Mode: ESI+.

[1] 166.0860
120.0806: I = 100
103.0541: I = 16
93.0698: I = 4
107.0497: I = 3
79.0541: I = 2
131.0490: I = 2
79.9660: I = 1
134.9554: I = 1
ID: Phenylalanine, C9H11NO2, [M+H]+, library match (level 2). SMILES NC(Cc1ccccc1)C(=O)O A positional isomer or stereoisomer could give the same spectrum. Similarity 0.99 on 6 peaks. Retention time: 15.2 min. Collision energy 50.
Peaks:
- 79.0541 C6H7+ (C3H5NO2 lost)
- 93.0698 C7H9+ (C2H3NO2 lost)
- 103.0541 C8H7+ (CH5NO2 lost)
- 107.0497 C7H7O+ (C2H5NO lost)
- 120.0806 C8H10N+ (CH2O2 lost)
- 131.0490 C9H7O+ (H2O + NH3 lost)

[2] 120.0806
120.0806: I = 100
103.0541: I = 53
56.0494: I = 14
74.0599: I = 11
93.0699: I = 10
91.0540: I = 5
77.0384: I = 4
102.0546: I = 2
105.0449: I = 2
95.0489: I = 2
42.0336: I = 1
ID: Composition C8H10N+; not identified further. May be an in-source fragment. Estimated probability 1.00. Retention time: 15.2 min. Collision energy 50.
Peaks:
- 56.0494 C3H6N+ (C5H4 lost)
- 77.0384 C6H5+ (C2H5N lost)
- 91.0540 C7H7+ (CH3N lost)
- 93.0699 C7H9+ (HCN lost)
- 103.0541 C8H7+ (NH3 lost)
- 120.0806 C8H10N+ precursor

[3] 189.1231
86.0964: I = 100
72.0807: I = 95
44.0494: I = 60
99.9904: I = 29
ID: Composition C8H17N2O3+; not identified further. Likely class: Carboxylic acids and derivatives. May be an in-source fragment. Estimated probability 0.99. Retention time: 15.2 min. Collision energy 50.
Peaks:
- 44.0494 C2H6N+ (C6H11NO3 lost)
- 72.0807 C4H10N+ (C4H7NO3 lost)
- 86.0964 C5H12N+ (C3H5NO3 lost)

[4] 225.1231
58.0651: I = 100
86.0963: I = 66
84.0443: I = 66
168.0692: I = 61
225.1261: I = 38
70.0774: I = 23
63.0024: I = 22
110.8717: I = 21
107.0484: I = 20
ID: Composition C11H17N2O3+; not identified further. Estimated probability 0.99. Retention time: 15.2 min. Collision energy 50.
Peaks:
- 58.0651 C3H8N+ (C8H9NO3 lost)
- 84.0443 C4H6NO+ (C7H11NO2 lost)
- 86.0963 C5H12N+ (C6H5NO3 lost)
- 107.0484 C7H7O+ (C4H10N2O2 lost)

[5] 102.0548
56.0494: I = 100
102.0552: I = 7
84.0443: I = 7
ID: Composition C4H8NO2+; not identified further. May be an in-source fragment. Estimated probability 1.00. Retention time: 15.2 min. Collision energy 50.
Peaks:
- 56.0494 C3H6N+ (CH2O2 lost)
- 84.0443 C4H6NO+ (H2O lost)
- 102.0552 C4H8NO2+ precursor

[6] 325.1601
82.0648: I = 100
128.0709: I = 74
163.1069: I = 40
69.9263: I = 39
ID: Ion C12H25N2O8+, likely [M+H]+ of C12H24N2O8; structure open. Estimated probability 0.98. Retention time: 15.2 min. Collision energy 50.
Possible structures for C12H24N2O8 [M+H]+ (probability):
- 5-(beta-galactosyloxy)-lysine, NCC(CCC(N)C(=O)O)OC1OC(CO)C(O)C(O)C1O: 0.35
- NCC(O)CCC(NC1OC(CO)C(O)C(O)C1O)C(=O)O: 0.04
- something else: 0.61
Peaks:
- 82.0648 C5H8N+
- 128.0709 C6H10NO2+ (C6H15NO6 lost)
- 163.1069 C6H15N2O3+ (C6H10O5 lost)

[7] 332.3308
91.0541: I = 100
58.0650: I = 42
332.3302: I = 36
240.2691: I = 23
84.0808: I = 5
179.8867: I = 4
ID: Benzyl-dimethyl-tetradecylammonium, CCCCCCCCCCCCCC[N+](C)(C)Cc1ccccc1 or a close isomer (C23H42N, [M]+). Estimated probability 0.96. Retention time: 15.2 min. Collision energy 50.
Possible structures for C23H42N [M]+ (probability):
- Benzyl-dimethyl-tetradecylammonium, CCCCCCCCCCCCCC[N+](C)(C)Cc1ccccc1: 0.96
- something else: 0.04
Peaks:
- 58.0650 C3H8N+
- 84.0808 C5H10N+
- 91.0541 C7H7+
- 240.2691 C16H34N+ (C7H8 lost)
- 332.3302 C23H42N+ precursor

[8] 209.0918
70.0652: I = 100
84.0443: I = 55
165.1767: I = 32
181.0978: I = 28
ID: Composition C10H13N2O3+; not identified further. Likely class: Carboxylic acids and derivatives. Estimated probability 0.98. Retention time: 15.2 min. Collision energy 50.
Possible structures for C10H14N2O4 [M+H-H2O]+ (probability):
- PyroGlu-Pro, O=C1CCC(C(=O)N2CCCC2C(=O)O)N1: 0.15
- something else: 0.85
Peaks:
- 70.0652 C4H8N+ (C6H5NO3 lost)
- 84.0443 C4H6NO+ (C6H7NO2 lost)
- 181.0978 C9H13N2O2+ (CO lost)

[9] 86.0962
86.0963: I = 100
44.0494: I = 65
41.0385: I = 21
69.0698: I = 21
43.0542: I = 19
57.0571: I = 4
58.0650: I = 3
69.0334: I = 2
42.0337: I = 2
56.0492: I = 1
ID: Composition C5H12N+; not identified further. Estimated probability 1.00. Retention time: 15.2 min. Collision energy 50.
Peaks:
- 41.0385 C3H5+ (C2H7N lost)
- 43.0542 C3H7+ (C2H5N lost)
- 44.0494 C2H6N+ (C3H6 lost)
- 58.0650 C3H8N+ (C2H4 lost)
- 69.0698 C5H9+ (NH3 lost)
- 86.0963 C5H12N+ precursor

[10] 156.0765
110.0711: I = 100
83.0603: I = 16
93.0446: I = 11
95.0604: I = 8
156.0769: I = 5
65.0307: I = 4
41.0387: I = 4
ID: Composition C6H10N3O2+; not identified further. Likely class: Carboxylic acids and derivatives. May be an in-source fragment. Estimated probability 1.00. Retention time: 15.2 min. Collision energy 50.
Peaks:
- 83.0603 C4H7N2+ (C2H3NO2 lost)
- 93.0446 C5H5N2+ (CH5NO2 lost)
- 95.0604 C5H7N2+ (CH3NO2 lost)
- 110.0711 C5H8N3+ (CH2O2 lost)
- 156.0769 C6H10N3O2+ precursor

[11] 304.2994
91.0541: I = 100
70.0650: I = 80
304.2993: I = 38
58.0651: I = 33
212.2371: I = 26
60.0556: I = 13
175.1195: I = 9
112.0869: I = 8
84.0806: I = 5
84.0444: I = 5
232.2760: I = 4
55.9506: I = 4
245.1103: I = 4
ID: Benzododecinium, CCCCCCCCCCCC[N+](C)(C)Cc1ccccc1 or a close isomer (C21H38N, [M]+). Estimated probability 0.90. Retention time: 15.2 min. Collision energy 50.
Possible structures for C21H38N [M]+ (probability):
- Benzododecinium, CCCCCCCCCCCC[N+](C)(C)Cc1ccccc1: 0.90
- something else: 0.10
Peaks:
- 58.0651 C3H8N+
- 70.0650 C4H8N+
- 84.0806 C5H10N+
- 91.0541 C7H7+
- 212.2371 C14H30N+ (C7H8 lost)
- 304.2993 C21H38N+ precursor

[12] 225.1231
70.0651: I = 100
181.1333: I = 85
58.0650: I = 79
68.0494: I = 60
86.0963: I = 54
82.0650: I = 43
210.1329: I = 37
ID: Composition C11H17N2O3+; not identified further. Estimated probability 1.00. Retention time: 15.2 min. Collision energy 50.
Peaks:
- 58.0650 C3H8N+ (C8H9NO3 lost)
- 68.0494 C4H6N+ (C7H11NO3 lost)
- 70.0651 C4H8N+ (C7H9NO3 lost)
- 82.0650 C5H8N+ (C6H9NO3 lost)
- 86.0963 C5H12N+ (C6H5NO3 lost)
- 181.1333 C10H17N2O+ (CO2 lost)

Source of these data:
Species: Escherichia coli
MS platform: Thermo Orbitrap Exploris 240
Material: culture supernatant
Dose: 4x MIC
Strain: clinical isolate
Time: 0 h
Title: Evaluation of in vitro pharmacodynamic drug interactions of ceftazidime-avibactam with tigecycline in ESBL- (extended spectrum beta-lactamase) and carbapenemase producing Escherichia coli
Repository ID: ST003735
